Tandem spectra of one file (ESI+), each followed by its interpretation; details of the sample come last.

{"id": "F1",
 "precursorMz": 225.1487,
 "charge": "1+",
 "peaks": [[207.1380, 100, "C13H19O2+"], [99.0441, 76, "C5H7O2+"], [85.0285, 74, "C4H5O2+"], [123.1168, 52, "C9H15+"], [225.1477, 46, "C13H21O3+ (precursor)"], [123.0805, 41, "C8H11O+"], [107.0856, 39, "C8H11+"], [167.1068, 34, "C10H15O2+"], [179.1067, 34, "C11H15O2+"], [109.0648, 33, "C7H9O+"], [121.1012, 31, "C9H13+"], [207.1020, 30], [183.1380, 29, "C11H19O2+"], [165.0911, 29, "C10H13O2+"], [119.0856, 28, "C9H11+"], [151.0754, 28, "C9H11O2+"], [149.0962, 27, "C10H13O+"], [137.0961, 21, "C9H13O+"], [161.1326, 21, "C12H17+"], [161.0962, 21, "C11H13O+"], [189.1275, 20, "C13H17O+"], [105.0699, 19, "C8H9+"], [165.1274, 18, "C11H17O+"], [95.0856, 18, "C7H11+"], [147.0806, 17, "C10H11O+"], [133.1013, 16, "C10H13+"], [147.1169, 16, "C11H15+"], [125.0961, 15, "C8H13O+"], [93.0700, 14, "C7H9+"], [109.1013, 13, "C8H13+"], [81.0701, 13, "C6H9+"], [97.0649, 11, "C6H9O+"], [123.0441, 11, "C7H7O2+"], [165.0548, 11], [95.0492, 11, "C6H7O+"], [137.0599, 10, "C8H9O2+"]]}
Result: Composition C13H21O3+; not identified further. It comes off at 5.3 min.

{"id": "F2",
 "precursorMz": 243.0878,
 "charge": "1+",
 "peaks": [[243.0878, 100, "C12H11N4O2+ (precursor)"], [172.0869, 17, "C10H10N3+"], [216.0769, 16, "C11H10N3O2+"], [200.0818, 3, "C11H10N3O+"], [198.0661, 2, "C11H8N3O+"], [183.1016, 2], [165.0910, 1], [218.0924, 1], [123.0804, 1], [155.1066, 1], [174.1027, 1], [119.0856, 1, "C9H11+"], [179.1066, 1], [197.1170, 1], [137.0961, 1], [95.0856, 1], [109.0648, 1], [169.0860, 1], [97.0648, 1], [121.1012, 1], [151.0755, 1], [147.0805, 1, "C10H11O+"], [105.0699, 1, "C8H9+"], [190.0974, 1], [107.0856, 1], [225.1106, 1], [207.1014, 1], [145.0759, 1], [95.0491, 1], [193.0859, 1], [109.1012, 1], [170.0712, 1], [197.1329, 1]]}
Result: Best structure, with high confidence: lumichrome, Cc1cc2nc3[nH]c(=O)[nH]c(=O)c3nc2cc1C (C12H10N4O2, [M+H]+). Likely class: Pteridines and derivatives. It comes off at 5.3 min.
Chance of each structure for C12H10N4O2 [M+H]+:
lumichrome, Cc1cc2nc3[nH]c(=O)[nH]c(=O)c3nc2cc1C 91%
something else 9%

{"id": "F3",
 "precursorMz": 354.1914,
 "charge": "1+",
 "peaks": [[354.1917, 100, "C18H28NO6+ (precursor)"], [308.1858, 96, "C17H26NO4+"], [95.0856, 35, "C7H11+"], [88.0394, 29, "C3H6NO2+"], [94.0652, 13, "C6H8N+"], [319.1545, 12, "C18H23O5+"], [336.1463, 11], [155.1067, 10, "C9H15O2+"], [322.1291, 9], [216.1383, 9, "C14H18NO+"], [294.1703, 9, "C16H24NO4+"], [248.1644, 9, "C15H22NO2+"], [337.1284, 8], [119.0856, 8, "C9H11+"], [319.1177, 8], [337.1656, 8, "C18H25O6+"], [322.1659, 7, "C17H24NO5+"], [304.1188, 7], [301.1437, 7, "C18H21O4+"], [180.1017, 6, "C10H14NO2+"], [276.1245, 6], [173.0961, 6, "C12H13O+"], [145.1013, 6, "C11H13+"], [187.1117, 6, "C13H15O+"], [205.1225, 6, "C13H17O2+"], [208.1190, 6, "C8H18NO5+"], [291.1232, 6, "C16H19O5+"], [290.1431, 6], [226.1076, 5, "C11H16NO4+"], [175.1119, 5, "C12H15O+"], [308.1531, 5], [318.1385, 5], [273.1475, 5], [244.1347, 5], [108.0809, 5, "C7H10N+"], [336.1830, 5]]}
Result: C18H28NO6+; most likely C18H27NO6 as [M+H]+. No structure assigned. It comes off at 5.3 min.

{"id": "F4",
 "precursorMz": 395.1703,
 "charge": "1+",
 "peaks": [[377.1609, 100, "C20H25O7+"], [331.1546, 99, "C19H23O5+"], [313.1438, 87, "C19H21O4+"], [395.1722, 84, "C20H27O8+ (precursor)"], [359.1494, 78, "C20H23O6+"], [271.1333, 69, "C17H19O3+"], [285.1490, 62, "C18H21O3+"], [317.1393, 59, "C18H21O5+"], [243.1383, 50, "C16H19O2+"], [229.1222, 49, "C15H17O2+"], [299.1281, 49, "C18H19O4+"], [349.1662, 48], [303.1597, 47, "C18H23O4+"], [173.0963, 45, "C12H13O+"], [199.1120, 44, "C14H15O+"], [215.1072, 44, "C14H15O2+"], [331.1184, 43, "C18H19O6+"], [211.1122, 42, "C15H15O+"], [257.1177, 42, "C16H17O3+"], [157.1013, 41, "C12H13+"], [289.1440, 40, "C17H21O4+"], [225.1273, 40, "C16H17O+"], [189.0912, 39, "C12H13O2+"], [171.1168, 39, "C13H15+"], [285.1132, 39, "C17H17O4+"], [201.0911, 38, "C13H13O2+"], [187.1119, 38, "C13H15O+"], [341.1386, 38, "C20H21O5+"], [377.1215, 38], [145.1014, 37, "C11H13+"], [161.0960, 37, "C11H13O+"], [107.0855, 36, "C8H11+"], [109.0649, 36, "C7H9O+"], [303.1241, 36], [95.0493, 36, "C6H7O+"], [159.0806, 36, "C11H11O+"]]}
Result: C20H27O8+; most likely C20H26O8 as [M+H]+. No structure assigned. Likely class: Prenol lipids. It comes off at 5.3 min.

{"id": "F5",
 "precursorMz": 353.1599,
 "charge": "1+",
 "peaks": [[335.1497, 100, "C18H23O6+"], [289.1438, 95, "C17H21O4+"], [353.1601, 89, "C18H25O7+ (precursor)"], [317.1387, 73, "C18H21O5+"], [229.1225, 69, "C15H17O2+"], [271.1331, 65, "C17H19O3+"], [243.1383, 59, "C16H19O2+"], [275.1284, 54, "C16H19O4+"], [307.1547, 52, "C17H23O5+"], [187.1118, 51, "C13H15O+"], [201.1274, 46, "C14H17O+"], [247.1326, 46, "C15H19O3+"], [257.1176, 44, "C16H17O3+"], [215.1068, 44, "C14H15O2+"], [173.0962, 43, "C12H13O+"], [157.1010, 42, "C12H13+"], [201.0911, 42, "C13H13O2+"], [233.1169, 41, "C14H17O3+"], [159.1170, 40, "C12H15+"], [261.1490, 38, "C16H21O3+"], [171.1169, 38, "C13H15+"], [145.1011, 37, "C11H13+"], [159.0807, 37, "C11H11O+"], [203.1068, 37, "C13H15O2+"], [289.1084, 37], [189.0909, 36, "C12H13O2+"], [243.1019, 35, "C15H15O3+"], [161.0961, 35, "C11H13O+"], [109.0649, 34, "C7H9O+"], [177.0911, 33, "C11H13O2+"], [293.1399, 33], [119.0856, 33, "C9H11+"], [107.0857, 33, "C8H11+"], [133.1013, 32, "C10H13+"], [219.1015, 32, "C13H15O3+"], [123.0804, 31, "C8H11O+"]]}
Result: C18H25O7+; most likely C18H24O7 as [M+H]+. No structure assigned. It comes off at 5.4 min.

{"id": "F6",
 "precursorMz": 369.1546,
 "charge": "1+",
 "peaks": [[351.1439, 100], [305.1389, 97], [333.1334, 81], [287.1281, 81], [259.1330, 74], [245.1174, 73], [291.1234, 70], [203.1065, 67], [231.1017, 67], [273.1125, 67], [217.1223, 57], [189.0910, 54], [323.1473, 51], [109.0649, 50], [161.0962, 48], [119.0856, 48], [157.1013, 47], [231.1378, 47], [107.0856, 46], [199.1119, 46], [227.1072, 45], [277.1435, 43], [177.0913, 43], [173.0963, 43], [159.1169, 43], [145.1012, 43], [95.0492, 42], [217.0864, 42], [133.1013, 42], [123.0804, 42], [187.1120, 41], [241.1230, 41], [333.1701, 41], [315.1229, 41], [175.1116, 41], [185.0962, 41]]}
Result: Unknown. It comes off at 5.4 min.

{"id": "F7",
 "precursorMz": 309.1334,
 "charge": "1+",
 "peaks": [[117.0911, 100, "C6H13O2+"], [249.0331, 26], [175.1331, 17], [309.1347, 14, "C16H21O6+ (precursor)"], [245.1177, 12, "C15H17O3+"], [291.1243, 11], [203.1065, 10, "C13H15O2+"], [263.1284, 10, "C15H19O4+"], [217.1224, 10, "C14H17O2+"], [231.1012, 9, "C14H15O3+"], [291.1601, 7], [161.0964, 7, "C11H13O+"], [189.0909, 7, "C12H13O2+"], [175.1120, 7, "C12H15O+"], [119.0856, 7, "C9H11+"], [157.1014, 7, "C12H13+"], [171.1169, 6, "C13H15+"], [159.1170, 6, "C12H15+"], [273.1130, 6, "C16H17O4+"], [115.0755, 6, "C6H11O2+"], [133.1012, 6, "C10H13+"], [145.1012, 6, "C11H13+"], [273.1487, 6], [249.1096, 6], [199.1118, 5, "C14H15O+"], [99.0806, 5, "C6H11O+"], [245.1541, 5], [109.0648, 5, "C7H9O+"], [187.1118, 5, "C13H15O+"], [185.0963, 5, "C13H13O+"], [277.0807, 5], [277.0285, 5], [105.0699, 4, "C8H9+"], [189.1273, 4, "C13H17O+"], [147.0805, 4, "C10H11O+"], [173.0961, 4, "C12H13O+"]]}
Result: C16H21O6+; most likely C16H20O6 as [M+H]+. No structure assigned. It comes off at 5.4 min.

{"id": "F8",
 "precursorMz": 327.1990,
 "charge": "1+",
 "peaks": [[327.1994, 100, "C18H31O3S+ (precursor)"], [141.0368, 57, "C7H9OS+"], [309.1887, 37, "C18H29O2S+"], [111.0263, 31, "C6H7S+"], [97.0107, 30, "C5H5S+"], [173.0631, 28, "C8H13O2S+"], [277.1623, 26, "C17H25OS+"], [145.1012, 24, "C11H13+"], [171.0474, 21, "C8H11O2S+"], [241.1257, 20, "C13H21O2S+"], [113.0419, 19, "C6H9S+"], [249.1674, 19, "C16H25S+"], [131.0855, 19, "C10H11+"], [235.1517, 18, "C15H23S+"], [201.1637, 17, "C15H21+"], [95.0855, 17, "C7H11+"], [123.1168, 16, "C9H15+"], [81.0700, 16, "C6H9+"], [215.1795, 15, "C16H23+"], [109.1012, 14, "C8H13+"], [107.0855, 14, "C8H11+"], [209.0994, 13, "C12H17OS+"], [295.1727, 13, "C17H27O2S+"], [133.1012, 13, "C10H13+"], [159.1169, 12, "C12H15+"], [119.0855, 12, "C9H11+"], [125.0420, 12, "C7H9S+"], [105.0699, 12, "C8H9+"], [93.0699, 12, "C7H9+"], [121.1012, 12, "C9H13+"], [147.1168, 10, "C11H15+"], [181.1044, 10, "C11H17S+"], [91.0542, 10, "C7H7+"], [179.0888, 10, "C11H15S+"], [99.0263, 9, "C5H7S+"], [79.0544, 9, "C6H7+"]]}
Result: Composition C18H31O3S+; not identified further. It comes off at 5.4 min.

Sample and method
Source given for the study: environmental samples
Instrument: Q Exactive
Material: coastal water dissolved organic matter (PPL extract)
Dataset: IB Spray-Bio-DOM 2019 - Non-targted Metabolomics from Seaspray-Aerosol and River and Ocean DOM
